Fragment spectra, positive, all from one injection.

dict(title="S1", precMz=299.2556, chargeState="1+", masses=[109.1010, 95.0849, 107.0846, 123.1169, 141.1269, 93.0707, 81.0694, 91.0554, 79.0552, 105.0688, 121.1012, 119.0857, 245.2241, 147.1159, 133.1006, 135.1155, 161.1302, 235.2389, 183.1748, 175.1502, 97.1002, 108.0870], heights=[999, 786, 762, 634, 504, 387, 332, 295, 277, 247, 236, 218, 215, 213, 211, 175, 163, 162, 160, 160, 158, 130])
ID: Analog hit: 8-hydroxy-8-(3-octyloxiran-2-yl)octanoic acid | CCCCCCCCC1OC1C(O)CCCCCCC(=O)O | [M+H]+ | delta -15.9949 | -O. That gives C18H34O3 ([M+H]+). The formula is firmer than the structure. It comes off at 563 s.
Annotated peaks: 147.1159 = C11H15+; 141.1269 = C9H17O+; 135.1155 = C10H15+; 133.1006 = C10H13+; 123.1169 = C9H15+; 121.1012 = C9H13+; 119.0857 = C9H11+; 109.1010 = C8H13+; 107.0846 = C8H11+; 105.0688 = C8H9+; 97.1002 = C7H13+; 95.0849 = C7H11+; 81.0694 = C6H9+

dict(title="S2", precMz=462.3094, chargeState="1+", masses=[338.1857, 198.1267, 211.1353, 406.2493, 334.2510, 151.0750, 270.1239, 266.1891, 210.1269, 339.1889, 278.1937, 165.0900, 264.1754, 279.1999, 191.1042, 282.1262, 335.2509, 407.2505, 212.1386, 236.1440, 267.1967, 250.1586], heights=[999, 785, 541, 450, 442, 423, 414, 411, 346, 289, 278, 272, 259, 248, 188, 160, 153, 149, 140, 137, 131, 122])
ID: Formula C29H39N3O2, ion [M+H]+. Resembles echinulin (C=CC(C)(C)c1[nH]c2c(CC=C(C)C)cc(CC=C(C)C)cc2c1CC1NC(=O)C(C)NC1=O) but not peak for peak; possibly an isomer. It comes off at 514 s.
Annotated peaks: 406.2493 = C25H32N3O2+; 338.1857 = C20H24N3O2+; 334.2510 = C24H32N+; 270.1239 = C15H16N3O2+; 267.1967 = C19H25N+•; 266.1891 = C19H24N+; 250.1586 = C18H20N+; 236.1440 = C17H18N+; 211.1353 = C15H17N+•; 210.1269 = C15H16N+; 198.1267 = C14H16N+

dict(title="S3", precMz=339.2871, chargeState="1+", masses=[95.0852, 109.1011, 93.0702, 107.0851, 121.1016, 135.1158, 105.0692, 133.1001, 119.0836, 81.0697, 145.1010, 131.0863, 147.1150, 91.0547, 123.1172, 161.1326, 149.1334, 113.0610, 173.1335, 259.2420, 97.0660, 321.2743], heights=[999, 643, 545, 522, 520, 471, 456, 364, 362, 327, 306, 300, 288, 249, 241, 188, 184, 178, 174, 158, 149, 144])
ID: Ion formula C21H39O3+; adduct and structure open. Estimated probability 1.00. It comes off at 582 s.
Annotated peaks: 259.2420 = C19H31+; 161.1326 = C12H17+; 145.1010 = C11H13+; 135.1158 = C10H15+; 133.1001 = C10H13+; 123.1172 = C9H15+; 121.1016 = C9H13+; 109.1011 = C8H13+; 107.0851 = C8H11+; 105.0692 = C8H9+; 95.0852 = C7H11+; 93.0702 = C7H9+; 91.0547 = C7H7+; 81.0697 = C6H9+

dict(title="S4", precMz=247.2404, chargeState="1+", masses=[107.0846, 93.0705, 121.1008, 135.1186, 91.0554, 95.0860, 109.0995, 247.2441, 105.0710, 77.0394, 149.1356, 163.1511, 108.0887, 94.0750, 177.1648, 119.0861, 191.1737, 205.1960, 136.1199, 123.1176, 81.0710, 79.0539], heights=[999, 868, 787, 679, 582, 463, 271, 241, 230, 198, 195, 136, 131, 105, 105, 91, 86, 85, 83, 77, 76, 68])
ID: Ion formula C18H31+; adduct and structure open. This ion alone may not settle the call. Estimated probability 0.93. It comes off at 536 s.
Annotated peaks: 247.2441 = C18H31+ (precursor); 121.1008 = C9H13+; 119.0861 = C9H11+; 107.0846 = C8H11+; 95.0860 = C7H11+; 93.0705 = C7H9+; 79.0539 = C6H7+

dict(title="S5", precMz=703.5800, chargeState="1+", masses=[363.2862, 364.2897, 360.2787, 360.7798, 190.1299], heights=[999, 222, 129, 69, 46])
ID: Ion formula C42H80NaO6+; adduct and structure open. This ion alone may not settle the call. Estimated probability 0.96. It comes off at 559 s.
Annotated peaks: 363.2862 = C21H40NaO3+

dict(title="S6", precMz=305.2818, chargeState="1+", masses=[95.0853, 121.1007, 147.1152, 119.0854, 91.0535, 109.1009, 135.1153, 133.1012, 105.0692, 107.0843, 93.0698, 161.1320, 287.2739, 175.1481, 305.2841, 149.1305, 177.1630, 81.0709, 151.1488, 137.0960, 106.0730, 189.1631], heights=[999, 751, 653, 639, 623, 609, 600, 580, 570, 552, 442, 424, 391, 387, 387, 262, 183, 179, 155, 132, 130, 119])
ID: Ion formula C21H37O+; adduct and structure open. Estimated probability 1.00. It comes off at 558 s.
Annotated peaks: 305.2841 = C21H37O+ (precursor); 287.2739 = C21H35+; 189.1631 = C14H21+; 177.1630 = C13H21+; 175.1481 = C13H19+; 161.1320 = C12H17+; 137.0960 = C9H13O+; 133.1012 = C10H13+; 121.1007 = C9H13+; 119.0854 = C9H11+; 109.1009 = C8H13+; 107.0843 = C8H11+; 105.0692 = C8H9+; 95.0853 = C7H11+; 93.0698 = C7H9+; 91.0535 = C7H7+

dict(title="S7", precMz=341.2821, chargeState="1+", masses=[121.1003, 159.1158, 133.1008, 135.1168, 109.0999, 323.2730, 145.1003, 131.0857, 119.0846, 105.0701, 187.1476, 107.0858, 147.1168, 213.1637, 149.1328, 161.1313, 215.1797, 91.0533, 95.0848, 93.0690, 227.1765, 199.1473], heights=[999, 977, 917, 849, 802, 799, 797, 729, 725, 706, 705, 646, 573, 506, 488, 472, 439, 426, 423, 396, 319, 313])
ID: Ion formula C24H37O+; adduct and structure open. Likely class: Steroids and steroid derivatives. Estimated probability 1.00. It comes off at 531 s.
Annotated peaks: 323.2730 = C24H35+; 215.1797 = C16H23+; 213.1637 = C16H21+; 199.1473 = C15H19+; 187.1476 = C14H19+; 161.1313 = C12H17+; 159.1158 = C12H15+; 149.1328 = C11H17+; 147.1168 = C11H15+; 145.1003 = C11H13+; 135.1168 = C10H15+; 133.1008 = C10H13+; 131.0857 = C10H11+; 121.1003 = C9H13+; 119.0846 = C9H11+; 109.0999 = C8H13+; 107.0858 = C8H11+; 105.0701 = C8H9+; 95.0848 = C7H11+; 93.0690 = C7H9+; 91.0533 = C7H7+

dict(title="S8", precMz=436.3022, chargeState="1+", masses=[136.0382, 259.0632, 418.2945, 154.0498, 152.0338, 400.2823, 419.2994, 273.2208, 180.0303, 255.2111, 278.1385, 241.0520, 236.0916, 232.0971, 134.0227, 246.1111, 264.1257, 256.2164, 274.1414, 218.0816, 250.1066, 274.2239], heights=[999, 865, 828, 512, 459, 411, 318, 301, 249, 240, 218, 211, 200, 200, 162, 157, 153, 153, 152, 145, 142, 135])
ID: Ion C25H42NO5+, likely [M+H]+ of C25H41NO5; structure open. Estimated probability 0.98. It comes off at 540 s.
Annotated peaks: 418.2945 = C25H40NO4+; 400.2823 = C25H38NO3+; 278.1385 = C15H20NO4+; 273.2208 = C19H29O+; 255.2111 = C19H27+; 250.1066 = C13H16NO4+; 236.0916 = C12H14NO4+; 232.0971 = C13H14NO3+; 218.0816 = C12H12NO3+; 154.0498 = C7H8NO3+; 152.0338 = C7H6NO3+; 136.0382 = C7H6NO2+; 134.0227 = C7H4NO2+
Candidates for C25H41NO5 [M+H]+, with the chance of each: CCCCCCC(O)CCCCCCCCCCC(=O)Nc1ccc(O)c(C(=O)O)c1 (in silico), p=0.21; something else, p=0.79

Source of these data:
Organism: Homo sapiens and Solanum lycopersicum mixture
Mass spectrometer: maXis
Material: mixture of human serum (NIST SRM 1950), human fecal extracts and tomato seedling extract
Extract: 70/30 methanol/water, SPE Oasis HLB
Serum percent: 25
Project: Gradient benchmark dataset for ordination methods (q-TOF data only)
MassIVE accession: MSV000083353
